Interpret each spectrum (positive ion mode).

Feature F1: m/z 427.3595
up to 5%	133.103, 163.074 [C10H11O2+], 173.133 [C13H17+], 177.132, 201.126 [C14H17O+], 217.121 [C14H17O2+], 231.138 [C15H19O2+ (loss of C14H28)], 233.152 [C15H21O2+ (loss of C14H26)]
5 to 25%	135.081 [C9H11O+], 137.096 [C9H13O+], 149.096 [C10H13O+], 163.112 [C11H15O+], 166.094, 175.112 [C12H15O+], 177.092 [C11H13O2+], 189.093 [C12H13O2+], 191.107 [C12H15O2+], 203.107 [C13H15O2+], 205.123 [C13H17O2+], 219.140 [C14H19O2+], 427.356 [precursor]
over 60%	165.092 [C10H13O2+]
Result: Ion formula C29H47O2+; adduct and structure open. Likely class: Prenol lipids. Confidence 0.94. Elutes at 12.1 min.
Ranked candidates for C29H46O2 [M+H]+: CC(C)=CCCC(C)=CCCC(C)CCCC1(C)CCc2c(C)c(O)c(C)c(C)c2O1 0.48; other 0.52

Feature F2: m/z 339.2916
5 to 25%	76.091, 93.071 [C7H9+], 95.087 [C7H11+], 107.085 [C8H11+], 109.103 [C8H13+], 111.081 [C7H11O+], 111.116 [C8H15+], 121.102 [C9H13+], 123.112, 135.119, 149.096 [C10H13O+ (loss of C11H26O2)], 163.149 [C12H19+ (loss of C9H20O3)], 165.161, 175.109, 196.096, 205.191, 212.112, 224.168, 247.246, 265.254 [C18H33O+ (loss of C3H6O2)]
25 to 60%	149.133 [C11H17+ (loss of C10H22O3)]
over 60%	339.291 [precursor]
Result: Ion formula C21H39O3+; adduct and structure open. Confidence 0.97. Elutes at 11.6 min.

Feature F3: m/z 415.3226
5 to 25%	109.101 [C8H13+], 121.101 [C9H13+], 125.096, 133.101 [C10H13+], 137.058, 143.090, 147.117 [C11H15+], 151.114, 159.117 [C12H15+], 171.115 [C13H15+], 173.134 [C13H17+], 197.132 [C15H17+], 211.150 [C16H19+], 254.199, 255.209, 273.217, 400.336
25 to 60%	157.101 [C12H13+], 175.114 [C12H15O+], 272.213
over 60%	253.196 [C19H25+ (loss of C8H18O3)], 271.207 [C19H27O+ (loss of C8H16O2)]
Result: Level 3: C27H42O3 | [M+H]+ | diosgenin or isomer | CC1CCC2(OC1)OC1CC3C4CC=C5CC(O)CCC5(C)C4CCC3(C)C1C2C. Belongs to Lipids and lipid-like molecules / Prenol lipids. Elutes at 12.3 min.

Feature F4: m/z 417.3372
up to 5%	257.215
5 to 25%	105.070 [C8H9+], 109.103 [C8H13+], 121.103 [C9H13+], 133.101 [C10H13+], 135.117 [C10H15+], 136.041, 145.102 [C11H13+], 149.134 [C11H17+], 159.116 [C12H15+], 162.137, 173.133 [C13H17+], 213.167, 227.180, 271.206, 274.225, 417.337 [precursor]
25 to 60%	147.117 [C11H15+], 161.133 [C12H17+], 256.214
over 60%	255.211 [C19H27+ (loss of C8H18O3)], 273.222 [C19H29O+ (loss of C8H16O2)]
Result: Formula C27H44O3, ion [M+H]+. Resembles Tigogenin (CC1CCC2(OC1)OC1CC3C4CCC5CC(O)CCC5(C)C4CCC3(C)C1C2C) but not peak for peak; possibly an isomer. Belongs to Lipids and lipid-like molecules > Prenol lipids. Elutes at 12.4 min.

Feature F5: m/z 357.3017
5 to 25%	97.066 [C6H9O+], 97.102 [C7H13+], 111.080 [C7H11O+], 111.117 [C8H15+], 123.117 [C9H15+], 137.132 [C10H17+], 139.113 [C9H15O+], 151.148 [C11H19+], 163.147 [C12H19+ (loss of C9H22O4)], 165.164 [C12H21+ (loss of C9H20O4)], 167.141 [C11H19O+ (loss of C10H22O3)], 177.164 [C13H21+ (loss of C8H20O4)], 266.259
25 to 60%	95.086 [C7H11+], 107.086 [C8H11+], 109.102 [C8H13+], 149.132 [C11H17+], 339.289 [C21H39O3+ (loss of H2O)]
over 60%	121.101 [C9H13+], 135.118 [C10H15+], 247.242 [C18H31+ (loss of C3H10O4)], 265.254 [C18H33O+ (loss of C3H8O3)]
Result: Tentative: MG 18:1 (C21H40O4, [M+H]+). Class: monoacylglycerol. Elutes at 11.7 min.

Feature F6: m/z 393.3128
5 to 25%	114.057, 138.079, 149.024 [C8H5O3+], 151.074 [C9H11O2+], 195.186 [C12H23N2+ (loss of C11H18O3)], 196.189, 219.186 [C14H23N2+ (loss of C9H18O3)], 221.164 [C13H21N2O+ (loss of C10H20O2)], 235.182 [C14H23N2O+ (loss of C9H18O2)], 235.217 [C15H27N2+ (loss of C8H14O3)], 238.201, 239.175 [C13H23N2O2+ (loss of C10H18O)], 264.182, 282.191, 319.207, 351.303 [C21H39N2O2+ (loss of C2H2O)], 375.304 [C23H39N2O2+ (loss of H2O)], 391.329
25 to 60%	263.177 [C15H23N2O2+ (loss of C8H18O)], 281.188 [C15H25N2O3+ (loss of C8H16)], 393.314 [precursor]
over 60%	237.197 [C14H25N2O+ (loss of C9H16O2)]
Result: Ion formula C23H41N2O3+; adduct and structure open. Confidence 0.91. Elutes at 10.8 min.

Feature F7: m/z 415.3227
5 to 25%	109.100 [C8H13+], 121.104, 133.033, 135.117 [C10H15+], 145.104, 147.118 [C11H15+], 150.058, 158.103, 161.134 [C12H17+], 171.116 [C13H15+], 191.110, 197.138, 211.143, 366.304
25 to 60%	133.103 [C10H13+], 157.102 [C12H13+], 159.117 [C12H15+], 175.110 [C12H15O+], 255.215, 273.222 [C19H29O+ (loss of C8H14O2)]
over 60%	253.196 [C19H25+ (loss of C8H18O3)], 271.207 [C19H27O+ (loss of C8H16O2)]
Result: Ion formula C27H43O3+; adduct and structure open. Confidence 0.97. Elutes at 12.0 min.
Ranked candidates for C27H42O3 [M+H]+: 3beta-HYDROXYISOALLOSPIROST-9(11)-ENE, CC1CCC2(OC1)OC1CC3C4CCC5CC(O)CCC5(C)C4=CCC3(C)C1C2C 0.05; diosgenin, CC1CCC2(OC1)OC1CC3C4CC=C5CC(O)CCC5(C)C4CCC3(C)C1C2C 0.05; Pseudodiosgenin, CC1=C(CCC(C)CO)OC2CC3C4CC=C5CC(O)CCC5(C)C4CCC3(C)C12 0.03; other 0.87

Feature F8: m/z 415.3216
5 to 25%	121.101 [C9H13+], 133.101 [C10H13+], 135.117 [C10H15+], 138.069, 145.104, 171.117 [C13H15+], 173.132 [C13H17+], 175.112 [C12H15O+], 177.091, 183.119 [C14H15+], 197.131 [C15H17+], 211.148 [C16H19+], 255.209, 272.210, 273.220, 400.334
25 to 60%	147.116 [C11H15+], 157.102 [C12H13+], 159.118 [C12H15+], 254.199
over 60%	253.196 [C19H25+ (loss of C8H18O3)], 271.206 [C19H27O+ (loss of C8H16O2)]
Result: [M+H]+ of C27H42O3. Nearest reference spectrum diosgenin, CC12CCC3C(CC=C4CC(O)CCC43C)C1CC1OC3(CCC(C)CO3)C(C)C12; the fit is partial, so an isomer is as likely. Class: Prenol lipids. Elutes at 12.3 min.

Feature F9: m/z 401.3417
up to 5%	110.072, 121.066, 151.077
5 to 25%	109.063 [C7H9O+], 138.063, 163.075 [C10H11O2+], 191.107 [C12H15O2+]
25 to 60%	177.090 [C11H13O2+]
over 60%	137.060 [C8H9O2+]
Result: Ion formula C27H45O2+; adduct and structure open. Likely class: Prenol lipids. Confidence 0.99. Elutes at 12.3 min.
Ranked candidates for C27H44O2 [M+H]+: CC(=CCCC1(C)CCc2cc(O)cc(C)c2O1)CCCC(C)CCCC(C)C 0.30; other 0.70

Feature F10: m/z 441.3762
25 to 60%	95.086 [C7H11+], 109.102 [C8H13+], 119.086 [C9H11+], 121.102 [C9H13+], 159.117 [C12H15+], 173.133 [C13H17+], 177.164 [C13H21+], 187.148 [C14H19+], 189.164 [C14H21+], 201.165 [C15H21+], 423.364 [C30H47O+ (loss of H2O)]
over 60%	107.086 [C8H11+], 133.102 [C10H13+], 135.117 [C10H15+], 147.117 [C11H15+], 149.133 [C11H17+], 161.133 [C12H17+], 163.149 [C12H19+], 175.149 [C13H19+], 203.180 [C15H23+], 215.180 [C16H23+], 229.196 [C17H25+]
Result: C30H48O2, seen as [M+H]+. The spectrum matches Soyaspongenol C, CC1(C)C=CC2(C)CCC3(C)C(=CCC4C5(C)CCC(O)C(C)(CO)C5CCC43C)C2C1 (MSI level 2). Compound class: Lipids and lipid-like molecules > Prenol lipids. Elutes at 10.4 min.

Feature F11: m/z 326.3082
up to 5%	96.089, 108.091, 265.253 [C18H33O+ (loss of C2H7NO)]
5 to 25%	91.054 [C7H7+], 93.071 [C7H9+], 95.086 [C7H11+], 107.085 [C8H11+], 109.104, 111.080 [C7H11O+], 111.118 [C8H15+], 123.116 [C9H15+], 130.083, 149.134 [C11H17+ (loss of C9H23NO2)], 158.122, 247.240 [C18H31+ (loss of C2H9NO2)], 310.283, 311.284, 326.305 [precursor]
25 to 60%	121.102 [C9H13+], 135.117 [C10H15+ (loss of C10H25NO2)]
over 60%	308.296 [C20H38NO+ (loss of H2O)], 309.281 [C20H37O2+ (loss of NH3)]
Result: [M+H]+ of NAE 18:1, C20H39NO2. Confidence 0.92. Elutes at 11.0 min.

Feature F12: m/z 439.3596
25 to 60%	95.087 [C7H11+], 107.086 [C8H11+], 119.086 [C9H11+], 121.101 [C9H13+], 133.101 [C10H13+], 135.118 [C10H15+], 139.112 [C9H15O+], 147.117 [C11H15+], 159.118 [C12H15+], 161.134 [C12H17+], 165.093 [C10H13O2+], 173.133 [C13H17+], 175.150 [C13H19+], 185.132 [C14H17+], 187.148 [C14H19+], 189.164 [C14H21+], 201.165 [C15H21+], 227.179 [C17H23+], 245.192 [C17H25O+ (loss of C13H22O)], 273.223 [C19H29O+ (loss of C11H18O)]
over 60%	149.132 [C11H17+], 219.175 [C15H23O+]
Result: Ion formula C30H47O2+; adduct and structure open. Confidence 1.00. Elutes at 10.7 min.

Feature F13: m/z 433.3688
up to 5%	123.081, 150.068, 177.092, 205.124
5 to 25%	152.079, 191.107 [C12H15O2+]
over 60%	151.076 [C9H11O2+]
Result: C28H49O3+; most likely C28H48O3 as [M+H]+. No structure assigned. Likely class: Prenol lipids. Confidence 0.96. Elutes at 12.9 min.
Ranked candidates for C28H48O3 [M+H]+: 13'-Hydroxy-gamma-tocopherol, Cc1c(O)cc2c(c1C)OC(C)(CCCC(C)CCCC(C)CCCC(C)CO)CC2 0.30; Cc1cc(O)c(C)c2c1OC(C)(CCCC(C)CCCC(C)CCCC(C)CO)CC2 (in silico) 0.04; other 0.66

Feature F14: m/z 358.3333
25 to 60%	95.086 [C7H11+], 105.070 [C8H9+], 107.085 [C8H11+], 109.100 [C8H13+], 121.101 [C9H13+], 123.115 [C9H15+], 133.101 [C10H13+], 134.103, 135.115, 161.133 [C12H17+ (loss of C9H27NO3)], 162.137, 176.151, 189.164 [C14H21+ (loss of C7H23NO3)], 268.302 [C18H38N+ (loss of C3H6O3)], 284.293 [C18H38NO+ (loss of C3H6O2)], 298.312 [C19H40NO+ (loss of C2H4O2)], 322.310 [C21H40NO+ (loss of 2 H2O)]
over 60%	246.231, 264.240, 266.287 [C18H36N+ (loss of C3H8O3)], 280.301 [C19H38N+ (loss of C2H6O3)], 340.323 [C21H42NO2+ (loss of H2O)]
Result: Ion formula probably C21H44NO3+. Confidence 0.76. Elutes at 10.8 min.

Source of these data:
Organisms in the study include: Homo sapiens, Rattus norvegicus
Mass spectrometer: maXis
Preparation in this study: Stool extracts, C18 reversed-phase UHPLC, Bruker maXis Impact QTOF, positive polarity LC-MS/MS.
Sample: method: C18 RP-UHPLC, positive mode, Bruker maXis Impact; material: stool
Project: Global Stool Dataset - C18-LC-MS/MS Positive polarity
Tags: Stool
